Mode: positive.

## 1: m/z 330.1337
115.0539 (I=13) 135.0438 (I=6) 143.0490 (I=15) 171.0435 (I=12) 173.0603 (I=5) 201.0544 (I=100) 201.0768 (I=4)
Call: Composition C18H20NO5+; not identified further. Likely class: Benzodioxoles. RT = 8.6 min.
Peak formulas, by exact mass: 115.0539 C9H7+; 135.0438 C8H7O2+; 143.0490 C10H7O+; 171.0435 C11H7O2+; 173.0603 C11H9O2+; 201.0544 C12H9O3+

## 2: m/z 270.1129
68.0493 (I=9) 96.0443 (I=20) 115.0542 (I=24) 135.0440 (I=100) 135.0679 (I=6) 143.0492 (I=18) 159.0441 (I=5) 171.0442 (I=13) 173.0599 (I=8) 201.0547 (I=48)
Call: Level 3: related to the [M+H]+ ion of Piperine, O=C(C=CC=Cc1ccc2c(c1)OCO2)N1CCCCC1, with -CH4 (-16.0313 Da). Ion C16H16NO3+, neutral C16H15NO3. RT = 8.8 min.
Peak formulas, by exact mass: 68.0493 C4H6N+; 96.0443 C5H6NO+; 115.0542 C9H7+; 135.0440 C8H7O2+; 143.0492 C10H7O+; 159.0441 C10H7O2+; 171.0442 C11H7O2+; 173.0599 C11H9O2+; 201.0547 C12H9O3+

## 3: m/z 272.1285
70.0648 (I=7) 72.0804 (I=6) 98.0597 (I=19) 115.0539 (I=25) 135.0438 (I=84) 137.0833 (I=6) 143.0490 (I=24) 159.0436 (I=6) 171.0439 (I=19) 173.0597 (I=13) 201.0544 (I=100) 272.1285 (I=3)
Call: Piperyline, C16H17NO3, [M+H]+, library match (level 2). SMILES O=C(C=CC=Cc1ccc2c(c1)OCO2)N1CCCC1. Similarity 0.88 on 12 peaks. RT = 9.0 min.
Peak formulas, by exact mass: 98.0597 C5H8NO+ from *C(=O)N1CCCC1; 115.0539 C9H7+; 135.0438 C8H7O2+; 143.0490 C10H7O+; 159.0436 C10H7O2+; 171.0439 C11H7O2+; 173.0597 C11H9O2+ from *C=CC=Cc1ccc2c(c1)OCO2; 201.0544 C12H9O3+ from *C(=O)C=CC=Cc1ccc2c(c1)OCO2; 272.1285 precursor

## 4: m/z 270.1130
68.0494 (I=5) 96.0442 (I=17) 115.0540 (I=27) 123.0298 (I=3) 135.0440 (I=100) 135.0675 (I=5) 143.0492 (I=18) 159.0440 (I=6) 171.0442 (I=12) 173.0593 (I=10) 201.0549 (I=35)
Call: Level 3: related to the [M+H]+ ion of Piperine, O=C(C=CC=Cc1ccc2c(c1)OCO2)N1CCCCC1, with -CH4 (-16.0313 Da). Formula C16H15NO3, [M+H]+. The formula is firmer than the structure. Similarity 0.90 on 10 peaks. RT = 9.0 min.
Peak formulas, by exact mass: 68.0494 C4H6N+; 96.0442 C5H6NO+; 115.0540 C9H7+; 135.0440 C8H7O2+; 143.0492 C10H7O+; 159.0440 C10H7O2+; 171.0442 C11H7O2+; 173.0593 C11H9O2+; 201.0549 C12H9O3+

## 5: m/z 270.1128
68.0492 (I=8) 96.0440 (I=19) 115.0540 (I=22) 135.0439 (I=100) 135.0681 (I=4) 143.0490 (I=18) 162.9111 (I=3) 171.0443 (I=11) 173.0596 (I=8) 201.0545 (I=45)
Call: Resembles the [M+H]+ spectrum of Piperine (O=C(C=CC=Cc1ccc2c(c1)OCO2)N1CCCCC1, m/z 286.1438); the precursor differs by -CH4. So [M+H]+ of C16H15NO3. The scaffold is a hypothesis. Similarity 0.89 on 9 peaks. RT = 9.3 min.
Peak formulas, by exact mass: 68.0492 C4H6N+; 96.0440 C5H6NO+; 115.0540 C9H7+; 135.0439 C8H7O2+; 143.0490 C10H7O+; 171.0443 C11H7O2+; 173.0596 C11H9O2+; 201.0545 C12H9O3+

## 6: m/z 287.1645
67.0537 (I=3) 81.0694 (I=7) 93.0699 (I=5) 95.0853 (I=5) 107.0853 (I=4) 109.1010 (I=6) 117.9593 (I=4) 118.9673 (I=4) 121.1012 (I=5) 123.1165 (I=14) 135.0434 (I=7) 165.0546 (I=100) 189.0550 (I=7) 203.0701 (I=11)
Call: Composition C18H23O3+; not identified further. RT = 9.4 min.
Peak formulas, by exact mass: 81.0694 C6H9+; 93.0699 C7H9+; 95.0853 C7H11+; 107.0853 C8H11+; 109.1010 C8H13+; 121.1012 C9H13+; 123.1165 C9H15+; 135.0434 C8H7O2+; 165.0546 C9H9O3+; 189.0550 C11H9O3+; 203.0701 C12H11O3+

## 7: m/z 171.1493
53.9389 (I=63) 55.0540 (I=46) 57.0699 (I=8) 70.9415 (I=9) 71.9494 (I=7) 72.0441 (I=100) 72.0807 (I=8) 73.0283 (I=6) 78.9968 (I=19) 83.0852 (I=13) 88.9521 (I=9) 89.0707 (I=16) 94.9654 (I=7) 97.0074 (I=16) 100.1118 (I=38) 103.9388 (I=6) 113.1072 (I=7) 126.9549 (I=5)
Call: C9H19N2O+; most likely C9H18N2O as [M+H]+. No structure assigned. RT = 9.7 min.
Peak formulas, by exact mass: 55.0540 C4H7+; 57.0699 C4H9+; 72.0441 C3H6NO+; 72.0807 C4H10N+; 83.0852 C6H11+; 89.0707 C3H9N2O+; 100.1118 C6H14N+; 113.1072 C6H13N2+
Ranked candidates for C9H18N2O [M+H]+: 3-Cyclohexyl-1,1-dimethylurea, CN(C)C(=O)NC1CCCCC1 0.13; other 0.87

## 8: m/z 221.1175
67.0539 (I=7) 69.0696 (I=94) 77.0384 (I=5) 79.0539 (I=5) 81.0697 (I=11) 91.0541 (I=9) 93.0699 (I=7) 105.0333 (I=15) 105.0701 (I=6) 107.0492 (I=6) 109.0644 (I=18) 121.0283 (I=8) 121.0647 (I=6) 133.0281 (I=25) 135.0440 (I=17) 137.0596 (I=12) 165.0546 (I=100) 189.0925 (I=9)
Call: C13H17O3+; most likely C13H16O3 as [M+H]+. No structure assigned. Likely class: Benzene and substituted derivatives. RT = 9.8 min.
Peak formulas, by exact mass: 67.0539 C5H7+; 69.0696 C5H9+; 77.0384 C6H5+; 79.0539 C6H7+; 81.0697 C6H9+; 91.0541 C7H7+; 93.0699 C7H9+; 105.0333 C7H5O+; 105.0701 C8H9+; 107.0492 C7H7O+; 109.0644 C7H9O+; 121.0283 C7H5O2+; 121.0647 C8H9O+; 133.0281 C8H5O2+; 135.0440 C8H7O2+; 137.0596 C8H9O2+; 165.0546 C9H9O3+
Ranked candidates for C13H16O3 [M+H]+: COC(=O)c1ccc(O)c(CC=C(C)C)c1 0.48; other 0.52

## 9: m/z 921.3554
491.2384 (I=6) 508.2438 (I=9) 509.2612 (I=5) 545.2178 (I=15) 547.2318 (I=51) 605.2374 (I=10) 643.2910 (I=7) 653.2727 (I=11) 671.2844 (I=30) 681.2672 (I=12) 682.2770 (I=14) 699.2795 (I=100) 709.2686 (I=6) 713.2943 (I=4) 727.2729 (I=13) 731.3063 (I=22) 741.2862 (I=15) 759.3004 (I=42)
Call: Unknown. RT = 10.0 min

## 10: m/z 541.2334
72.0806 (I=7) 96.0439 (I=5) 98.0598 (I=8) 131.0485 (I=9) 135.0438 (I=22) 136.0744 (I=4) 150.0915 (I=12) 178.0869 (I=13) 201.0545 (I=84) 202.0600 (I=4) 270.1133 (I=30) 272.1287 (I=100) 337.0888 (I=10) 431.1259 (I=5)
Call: C32H33N2O6+; most likely C32H32N2O6 as [M+H]+. No structure assigned. Likely class: Benzodioxoles. RT = 10.2 min.
Peak formulas, by exact mass: 72.0806 C4H10N+; 96.0439 C5H6NO+; 98.0598 C5H8NO+; 131.0485 C9H7O+; 135.0438 C8H7O2+; 150.0915 C9H12NO+; 178.0869 C10H12NO2+; 201.0545 C12H9O3+; 272.1287 C16H18NO3+; 431.1259 C29H19O4+

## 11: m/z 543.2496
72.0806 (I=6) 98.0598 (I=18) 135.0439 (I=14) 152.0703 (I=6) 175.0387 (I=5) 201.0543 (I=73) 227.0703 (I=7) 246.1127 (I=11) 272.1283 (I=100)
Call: Composition C32H35N2O6+; not identified further. Likely class: Benzodioxoles. RT = 10.2 min.
Peak formulas, by exact mass: 72.0806 C4H10N+; 98.0598 C5H8NO+; 135.0439 C8H7O2+; 152.0703 C8H10NO2+; 175.0387 C10H7O3+; 201.0543 C12H9O3+; 227.0703 C14H11O3+; 246.1127 C14H16NO3+; 272.1283 C16H18NO3+

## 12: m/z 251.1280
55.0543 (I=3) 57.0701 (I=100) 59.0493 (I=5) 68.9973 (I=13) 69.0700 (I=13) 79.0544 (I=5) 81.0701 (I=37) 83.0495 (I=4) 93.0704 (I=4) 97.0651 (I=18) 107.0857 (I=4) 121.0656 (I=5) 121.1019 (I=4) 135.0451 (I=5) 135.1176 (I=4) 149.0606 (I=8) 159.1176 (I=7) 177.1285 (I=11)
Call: C14H19O4+; most likely C14H18O4 as [M+H]+. No structure assigned. RT = 10.3 min.
Peak formulas, by exact mass: 57.0701 C4H9+; 59.0493 C3H7O+; 68.9973 C3HO2+; 69.0700 C5H9+; 79.0544 C6H7+; 81.0701 C6H9+; 83.0495 C5H7O+; 97.0651 C6H9O+; 107.0857 C8H11+; 121.0656 C8H9O+
Ranked candidates for C14H18O4 [M+H]+: 3,6-ditert-butylfuro[3,2-b]furan-2,5-dione, CC(C)(C)C1=C2OC(=O)C(C(C)(C)C)=C2OC1=O 0.10; 1,4-ditert-butylfuro[3,4-c]furan-3,6-dione, CC(C)(C)C1=C2C(=O)OC(C(C)(C)C)=C2C(=O)O1 0.07; C=CC1(C)COC(=O)C12OC(C(C)CC)=CC2=O 0.06; other 0.77

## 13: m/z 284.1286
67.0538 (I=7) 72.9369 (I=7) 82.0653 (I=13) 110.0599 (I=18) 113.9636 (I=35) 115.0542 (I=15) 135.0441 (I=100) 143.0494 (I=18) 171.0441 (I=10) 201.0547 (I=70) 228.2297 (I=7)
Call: C17H18NO3+; most likely C17H17NO3 as [M+H]+. No structure assigned. RT = 10.4 min.
Peak formulas, by exact mass: 67.0538 C5H7+; 82.0653 C5H8N+; 110.0599 C6H8NO+; 115.0542 C9H7+; 135.0441 C8H7O2+; 143.0494 C10H7O+; 171.0441 C11H7O2+; 201.0547 C12H9O3+
Ranked candidates for C17H17NO3 [M+H]+: O=C(C=CC=Cc1ccc2c(c1)OCO2)N1C=CCCC1 (in silico) 0.15; other 0.85

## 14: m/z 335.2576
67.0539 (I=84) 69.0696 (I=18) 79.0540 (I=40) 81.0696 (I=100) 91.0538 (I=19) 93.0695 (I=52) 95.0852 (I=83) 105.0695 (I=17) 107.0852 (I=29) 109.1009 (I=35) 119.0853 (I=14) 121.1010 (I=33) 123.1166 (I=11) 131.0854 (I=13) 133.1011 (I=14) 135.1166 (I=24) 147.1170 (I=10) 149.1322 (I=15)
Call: Composition C21H35O3+; not identified further. RT = 10.6 min.
Peak formulas, by exact mass: 67.0539 C5H7+; 69.0696 C5H9+; 79.0540 C6H7+; 81.0696 C6H9+; 91.0538 C7H7+; 93.0695 C7H9+; 95.0852 C7H11+; 105.0695 C8H9+; 107.0852 C8H11+; 109.1009 C8H13+; 119.0853 C9H11+; 121.1010 C9H13+; 123.1166 C9H15+; 131.0854 C10H11+; 133.1011 C10H13+; 135.1166 C10H15+; 147.1170 C11H15+; 149.1322 C11H17+

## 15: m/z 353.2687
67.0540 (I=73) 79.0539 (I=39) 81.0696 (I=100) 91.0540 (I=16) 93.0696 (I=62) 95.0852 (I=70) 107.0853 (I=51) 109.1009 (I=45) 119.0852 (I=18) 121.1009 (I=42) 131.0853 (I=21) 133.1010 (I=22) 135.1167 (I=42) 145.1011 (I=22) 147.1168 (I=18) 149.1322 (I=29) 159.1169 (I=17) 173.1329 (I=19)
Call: Lipid MG 18:3 (C21H36O4, [M+H]+); chains and positions are not fixed. RT = 10.9 min.
Peak formulas, by exact mass: 67.0540 C5H7+; 79.0539 C6H7+; 81.0696 C6H9+; 91.0540 C7H7+; 93.0696 C7H9+; 95.0852 C7H11+; 107.0853 C8H11+; 109.1009 C8H13+; 119.0852 C9H11+; 121.1009 C9H13+; 131.0853 C10H11+; 133.1010 C10H13+; 135.1167 C10H15+; 145.1011 C11H13+; 147.1168 C11H15+; 149.1322 C11H17+; 159.1169 C12H15+; 173.1329 C13H17+

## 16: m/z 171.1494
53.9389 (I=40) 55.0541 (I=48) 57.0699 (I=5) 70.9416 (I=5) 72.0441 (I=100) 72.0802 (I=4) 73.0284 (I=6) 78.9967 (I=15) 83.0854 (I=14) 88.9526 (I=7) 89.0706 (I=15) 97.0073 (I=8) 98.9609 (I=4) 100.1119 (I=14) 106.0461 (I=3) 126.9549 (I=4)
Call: C9H19N2O+; most likely C9H18N2O as [M+H]+. No structure assigned. RT = 11.0 min.
Peak formulas, by exact mass: 55.0541 C4H7+; 57.0699 C4H9+; 72.0441 C3H6NO+; 83.0854 C6H11+; 89.0706 C3H9N2O+; 100.1119 C6H14N+
Ranked candidates for C9H18N2O [M+H]+: 3-Cyclohexyl-1,1-dimethylurea, CN(C)C(=O)NC1CCCCC1 0.25; other 0.75

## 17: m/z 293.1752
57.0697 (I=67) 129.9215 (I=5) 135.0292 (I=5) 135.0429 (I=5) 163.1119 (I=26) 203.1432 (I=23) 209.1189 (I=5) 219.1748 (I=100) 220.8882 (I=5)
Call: C17H25O4+; most likely C17H24O4 as [M+H]+. No structure assigned. RT = 11.2 min.
Peak formulas, by exact mass: 57.0697 C4H9+; 135.0429 C8H7O2+; 163.1119 C11H15O+; 203.1432 C14H19O+; 219.1748 C15H23O+
Ranked candidates for C17H24O4 [M+H]+: 3-(3,5-ditert-butyl-4-hydroxyphenyl)-2-oxopropanoic acid, CC(C)(C)c1cc(CC(=O)C(=O)O)cc(C(C)(C)C)c1O 0.48; other 0.52

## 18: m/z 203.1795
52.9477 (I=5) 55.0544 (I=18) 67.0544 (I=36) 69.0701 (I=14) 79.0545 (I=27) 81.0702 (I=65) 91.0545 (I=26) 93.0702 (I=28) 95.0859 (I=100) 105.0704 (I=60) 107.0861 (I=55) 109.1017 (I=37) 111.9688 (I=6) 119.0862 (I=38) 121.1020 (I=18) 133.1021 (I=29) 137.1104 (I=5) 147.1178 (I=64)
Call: Composition C15H23+; not identified further. RT = 11.5 min.
Peak formulas, by exact mass: 55.0544 C4H7+; 67.0544 C5H7+; 69.0701 C5H9+; 79.0545 C6H7+; 81.0702 C6H9+; 91.0545 C7H7+; 93.0702 C7H9+; 95.0859 C7H11+; 105.0704 C8H9+; 107.0861 C8H11+; 109.1017 C8H13+; 119.0862 C9H11+

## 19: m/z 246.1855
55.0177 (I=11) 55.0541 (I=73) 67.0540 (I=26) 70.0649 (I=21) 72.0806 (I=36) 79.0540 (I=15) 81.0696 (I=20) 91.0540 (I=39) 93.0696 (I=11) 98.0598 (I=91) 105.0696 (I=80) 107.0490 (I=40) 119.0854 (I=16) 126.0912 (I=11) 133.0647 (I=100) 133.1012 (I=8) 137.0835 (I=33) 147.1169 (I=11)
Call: Composition C16H24NO+; not identified further. RT = 11.5 min.
Peak formulas, by exact mass: 55.0177 C3H3O+; 55.0541 C4H7+; 67.0540 C5H7+; 70.0649 C4H8N+; 72.0806 C4H10N+; 79.0540 C6H7+; 81.0696 C6H9+; 91.0540 C7H7+; 93.0696 C7H9+; 98.0598 C5H8NO+; 105.0696 C8H9+; 107.0490 C7H7O+; 119.0854 C9H11+; 126.0912 C7H12NO+; 133.0647 C9H9O+; 133.1012 C10H13+; 137.0835 C8H11NO+•; 147.1169 C11H15+

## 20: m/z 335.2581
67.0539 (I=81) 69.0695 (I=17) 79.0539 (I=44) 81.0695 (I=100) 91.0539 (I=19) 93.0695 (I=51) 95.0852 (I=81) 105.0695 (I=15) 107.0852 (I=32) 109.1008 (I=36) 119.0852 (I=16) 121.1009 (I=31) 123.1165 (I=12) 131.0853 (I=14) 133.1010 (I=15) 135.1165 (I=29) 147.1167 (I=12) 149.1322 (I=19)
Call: Composition C21H35O3+; not identified further. RT = 11.5 min.
Peak formulas, by exact mass: 67.0539 C5H7+; 69.0695 C5H9+; 79.0539 C6H7+; 81.0695 C6H9+; 91.0539 C7H7+; 93.0695 C7H9+; 95.0852 C7H11+; 105.0695 C8H9+; 107.0852 C8H11+; 109.1008 C8H13+; 119.0852 C9H11+; 121.1009 C9H13+; 123.1165 C9H15+; 131.0853 C10H11+; 133.1010 C10H13+; 135.1165 C10H15+; 147.1167 C11H15+; 149.1322 C11H17+

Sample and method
Source: Piper
Mass spectrometer: Orbitrap ID-X
Preparation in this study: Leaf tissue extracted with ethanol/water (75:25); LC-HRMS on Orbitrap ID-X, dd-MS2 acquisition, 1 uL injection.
This injection: material: leaf; extract: ethanol/water 75:25; method: LC-HRMS Orbitrap ID-X, dd-MS2, 1 uL injection
Title: Piper Plants LC-HRMS Screening
Tags: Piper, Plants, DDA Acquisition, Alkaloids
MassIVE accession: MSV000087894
